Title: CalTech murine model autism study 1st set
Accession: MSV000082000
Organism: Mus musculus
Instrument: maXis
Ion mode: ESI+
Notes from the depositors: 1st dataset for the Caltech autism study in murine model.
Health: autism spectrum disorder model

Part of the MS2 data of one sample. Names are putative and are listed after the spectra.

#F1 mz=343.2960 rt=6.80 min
240.2322 | 100.00 (C15H30NO+)
241.2343 | 15.47
343.2975 | 23.69 (precursor)
#F2 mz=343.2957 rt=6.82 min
205.0954 | 4.15
240.2327 | 100.00 (C15H30NO+)
241.2340 | 23.00
343.2988 | 19.35
#F3 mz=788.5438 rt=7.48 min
125.0009 | 11.37
127.1459 | 5.90
167.0667 | 7.37
184.0755 | 87.79
186.0805 | 6.74
263.2417 | 9.27
320.9184 | 6.11
328.9154 | 6.74
337.2747 | 8.21
341.3063 | 7.58
362.4483 | 7.58
529.3179 | 8.42
548.5941 | 6.52
601.5089 | 11.58
602.5179 | 9.47
603.5355 | 100.00 (C39H71O4+)
604.5394 | 60.01 (C35H75NO4P+)
604.6018 | 12.00 (C40H78NO2+)
605.5291 | 9.47
645.5747 | 7.58
649.4935 | 7.79 (C39H70O5P+)
661.5147 | 6.52 (C37H74O7P+)
684.9689 | 6.32
685.3431 | 6.74
728.9153 | 6.74
785.5239 | 6.32
786.6089 | 8.21
788.5322 | 32.64 (precursor)

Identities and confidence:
F1 (343.2960): Composition C19H39N2O3+; not identified further. Class: Carboxylic acids and derivatives.
F2 (343.2957): Composition C19H39N2O3+; not identified further. Class: Carboxylic acids and derivatives.
F3 (788.5438): phosphatidylserine; PS 36:2; C42H78NO10P; [M+H]+. Only the total of carbons and double bonds is known.
